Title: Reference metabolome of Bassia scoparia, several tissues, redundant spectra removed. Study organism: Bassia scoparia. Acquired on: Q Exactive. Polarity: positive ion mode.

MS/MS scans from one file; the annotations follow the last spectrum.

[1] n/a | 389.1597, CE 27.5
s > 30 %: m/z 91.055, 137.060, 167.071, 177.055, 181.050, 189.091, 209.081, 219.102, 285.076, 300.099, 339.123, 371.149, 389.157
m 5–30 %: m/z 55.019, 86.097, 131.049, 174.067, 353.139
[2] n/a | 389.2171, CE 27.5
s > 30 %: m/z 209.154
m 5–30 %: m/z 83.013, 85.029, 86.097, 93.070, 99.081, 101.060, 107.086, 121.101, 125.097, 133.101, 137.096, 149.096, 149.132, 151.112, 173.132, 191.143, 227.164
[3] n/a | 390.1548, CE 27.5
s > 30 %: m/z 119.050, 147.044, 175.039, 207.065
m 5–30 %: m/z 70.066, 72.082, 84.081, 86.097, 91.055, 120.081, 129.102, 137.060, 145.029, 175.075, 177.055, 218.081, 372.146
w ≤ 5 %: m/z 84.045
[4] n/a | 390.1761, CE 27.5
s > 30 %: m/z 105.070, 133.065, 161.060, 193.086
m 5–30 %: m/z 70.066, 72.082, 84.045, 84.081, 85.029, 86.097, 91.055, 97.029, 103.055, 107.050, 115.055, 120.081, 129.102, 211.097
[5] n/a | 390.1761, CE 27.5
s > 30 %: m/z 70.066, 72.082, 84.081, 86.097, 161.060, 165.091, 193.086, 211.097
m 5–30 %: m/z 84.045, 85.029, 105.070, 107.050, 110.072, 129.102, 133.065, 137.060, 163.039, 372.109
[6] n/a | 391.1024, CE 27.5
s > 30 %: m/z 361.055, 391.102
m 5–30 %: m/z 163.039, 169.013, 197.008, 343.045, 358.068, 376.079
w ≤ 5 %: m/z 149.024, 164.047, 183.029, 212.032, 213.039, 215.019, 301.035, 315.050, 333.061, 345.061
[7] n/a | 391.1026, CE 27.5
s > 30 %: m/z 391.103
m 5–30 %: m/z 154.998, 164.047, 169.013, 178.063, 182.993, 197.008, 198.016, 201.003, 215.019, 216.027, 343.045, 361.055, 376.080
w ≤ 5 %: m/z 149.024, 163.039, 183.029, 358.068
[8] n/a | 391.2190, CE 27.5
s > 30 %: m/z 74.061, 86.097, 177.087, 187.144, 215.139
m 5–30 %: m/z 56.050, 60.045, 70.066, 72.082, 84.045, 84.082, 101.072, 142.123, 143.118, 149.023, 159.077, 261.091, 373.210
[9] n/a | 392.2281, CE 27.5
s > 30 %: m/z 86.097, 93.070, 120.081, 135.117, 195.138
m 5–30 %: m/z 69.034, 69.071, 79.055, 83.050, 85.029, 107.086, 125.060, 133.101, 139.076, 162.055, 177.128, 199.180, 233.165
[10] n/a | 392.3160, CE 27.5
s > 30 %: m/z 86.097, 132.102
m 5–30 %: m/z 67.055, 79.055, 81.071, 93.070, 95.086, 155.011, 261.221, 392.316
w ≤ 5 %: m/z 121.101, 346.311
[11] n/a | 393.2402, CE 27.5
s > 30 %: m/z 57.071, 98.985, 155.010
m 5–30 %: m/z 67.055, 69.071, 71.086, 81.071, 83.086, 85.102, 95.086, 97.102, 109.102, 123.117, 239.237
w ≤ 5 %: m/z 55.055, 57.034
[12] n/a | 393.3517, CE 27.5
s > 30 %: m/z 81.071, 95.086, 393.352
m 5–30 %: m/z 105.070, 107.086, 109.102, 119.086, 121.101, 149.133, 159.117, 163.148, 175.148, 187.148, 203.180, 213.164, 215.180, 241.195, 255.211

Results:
1 (389.1597): No annotation.
2 (389.2171): Likely formula C19H32O8 ([M+H]+, ion C19H33O8+). (p = 0.95).
Peak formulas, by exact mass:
  83.013 = C4H3O2+
  85.029 = C4H5O2+
  93.070 = C7H9+
  99.081 = C6H11O+
  101.060 = C5H9O2+
  107.086 = C8H11+
  121.101 = C9H13+
  125.097 = C8H13O+
  133.101 = C10H13+
  137.096 = C9H13O+
  149.096 = C10H13O+
  149.132 = C11H17+
  151.112 = C10H15O+
  173.132 = C13H17+
  191.143 = C13H19O+ (C6H14O7 lost)
  209.154 = C13H21O2+ (C6H12O6 lost)
  227.164 = C13H23O3+ (C6H10O5 lost)
3 (390.1548): Composition C20H24NO7+; not identified further. Likely class: Cinnamic acids and derivatives.
Peak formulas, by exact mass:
  70.066 = C4H8N+
  72.082 = C4H10N+
  84.045 = C4H6NO+
  84.081 = C5H10N+
  86.097 = C5H12N+
  91.055 = C7H7+
  119.050 = C8H7O+
  120.081 = C8H10N+
  137.060 = C8H9O2+
  145.029 = C9H5O2+
  147.044 = C9H7O2+
  175.039 = C10H7O3+
  175.075 = C11H11O2+
  177.055 = C10H9O3+
  207.065 = C11H11O4+ (C9H13NO3 lost)
  218.081 = C12H12NO3+ (C8H12O4 lost)
  372.146 = C20H22NO6+ (H2O lost)
4 (390.1761): Composition C17H28NO9+; not identified further. (p = 1.00).
Peak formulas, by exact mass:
  85.029 = C4H5O2+
  91.055 = C7H7+
  97.029 = C5H5O2+
  103.055 = C8H7+
  105.070 = C8H9+
  107.050 = C7H7O+
  115.055 = C9H7+
  133.065 = C9H9O+
  161.060 = C10H9O2+
  193.086 = C11H13O3+ (C6H15NO6 lost)
  211.097 = C11H15O4+ (C6H13NO5 lost)
5 (390.1761): Composition C17H28NO9+; not identified further.
Peak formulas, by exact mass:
  85.029 = C4H5O2+
  105.070 = C8H9+
  107.050 = C7H7O+
  133.065 = C9H9O+
  137.060 = C8H9O2+
  161.060 = C10H9O2+
  163.039 = C9H7O3+
  165.091 = C10H13O2+
  193.086 = C11H13O3+ (C6H15NO6 lost)
  211.097 = C11H15O4+ (C6H13NO5 lost)
6 (391.1024): Likely formula C19H18O9 ([M+H]+, ion C19H19O9+).
Peak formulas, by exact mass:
  149.024 = C8H5O3+
  163.039 = C9H7O3+
  169.013 = C7H5O5+
  183.029 = C8H7O5+
  197.008 = C8H5O6+ (C11H14O3 lost)
  213.039 = C9H9O6+ (C10H10O3 lost)
  215.019 = C8H7O7+ (C11H12O2 lost)
  301.035 = C15H9O7+ (C4H10O2 lost)
  315.050 = C16H11O7+ (C3H8O2 lost)
  333.061 = C16H13O8+ (C3H6O lost)
  343.045 = C17H11O8+ (C2H8O lost)
  345.061 = C17H13O8+ (C2H6O lost)
  358.068 = C18H14O8+•
  361.055 = C17H13O9+ (C2H6 lost)
  376.079 = C18H16O9+•
  391.102 = precursor
7 (391.1026): Likely formula C19H18O9 ([M+H]+, ion C19H19O9+).
Peak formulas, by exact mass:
  149.024 = C8H5O3+
  163.039 = C9H7O3+
  164.047 = C9H8O3+•
  169.013 = C7H5O5+
  178.063 = C10H10O3+•
  183.029 = C8H7O5+
  197.008 = C8H5O6+ (C11H14O3 lost)
  198.016 = C8H6O6+•
  201.003 = C7H5O7+ (C12H14O2 lost)
  215.019 = C8H7O7+ (C11H12O2 lost)
  216.027 = C8H8O7+•
  343.045 = C17H11O8+ (C2H8O lost)
  358.068 = C18H14O8+•
  361.055 = C17H13O9+ (C2H6 lost)
  376.080 = C18H16O9+•
  391.103 = precursor
8 (391.2190): Likely formula C16H30N4O7 ([M+H]+, ion C16H31N4O7+). Likely class: Polypeptides.
Peak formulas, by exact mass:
  56.050 = C3H6N+
  60.045 = C2H6NO+
  70.066 = C4H8N+
  72.082 = C4H10N+
  74.061 = C3H8NO+
  84.045 = C4H6NO+
  84.082 = C5H10N+
  86.097 = C5H12N+
  101.072 = C4H9N2O+
  142.123 = C8H16NO+
  143.118 = C7H15N2O+
  149.023 = C8H5O3+
  159.077 = C6H11N2O3+
  177.087 = C6H13N2O4+
  187.144 = C9H19N2O2+
  215.139 = C10H19N2O3+ (C6H12N2O4 lost)
  373.210 = C16H29N4O6+ (H2O lost)
9 (392.2281): Composition C18H34NO8+; not identified further. (p = 1.00).
Peak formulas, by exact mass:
  69.034 = C4H5O+
  69.071 = C5H9+
  79.055 = C6H7+
  83.050 = C5H7O+
  85.029 = C4H5O2+
  93.070 = C7H9+
  107.086 = C8H11+
  125.060 = C7H9O2+
  133.101 = C10H13+
  135.117 = C10H15+
  139.076 = C8H11O2+
  162.055 = C9H8NO2+
  177.128 = C12H17O+
  195.138 = C12H19O2+ (C6H15NO6 lost)
10 (392.3160): Likely formula C24H41NO3 ([M+H]+, ion C24H42NO3+). (p = 0.98).
Peak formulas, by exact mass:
  67.055 = C5H7+
  79.055 = C6H7+
  81.071 = C6H9+
  86.097 = C5H12N+
  93.070 = C7H9+
  95.086 = C7H11+
  121.101 = C9H13+
  132.102 = C6H14NO2+
  261.221 = C18H29O+ (C6H13NO2 lost)
  346.311 = C23H40NO+ (CH2O2 lost)
  392.316 = precursor
11 (393.2402): Composition C19H38O6P+; not identified further.
Peak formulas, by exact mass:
  55.055 = C4H7+
  57.034 = C3H5O+
  57.071 = C4H9+
  67.055 = C5H7+
  69.071 = C5H9+
  71.086 = C5H11+
  81.071 = C6H9+
  83.086 = C6H11+
  85.102 = C6H13+
  95.086 = C7H11+
  97.102 = C7H13+
  98.985 = H4O4P+
  109.102 = C8H13+
  123.117 = C9H15+
  155.010 = C3H8O5P+
  239.237 = C16H31O+ (C3H7O5P lost)
Possible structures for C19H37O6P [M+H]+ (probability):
  CPA(16:0/0:0), CCCCCCCCCCCCCCCC(=O)OCC1COP(=O)(O)O1, p=0.30
  other, p=0.70
12 (393.3517): Best ion formula, uncertain: C29H45+.
Peak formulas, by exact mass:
  81.071 = C6H9+
  95.086 = C7H11+
  105.070 = C8H9+
  107.086 = C8H11+
  109.102 = C8H13+
  119.086 = C9H11+
  121.101 = C9H13+
  149.133 = C11H17+
  159.117 = C12H15+
  163.148 = C12H19+
  175.148 = C13H19+
  187.148 = C14H19+
  203.180 = C15H23+ (C14H22 lost)
  213.164 = C16H21+ (C13H24 lost)
  215.180 = C16H23+ (C13H22 lost)
  241.195 = C18H25+ (C11H20 lost)
  255.211 = C19H27+ (C10H18 lost)
  393.352 = precursor
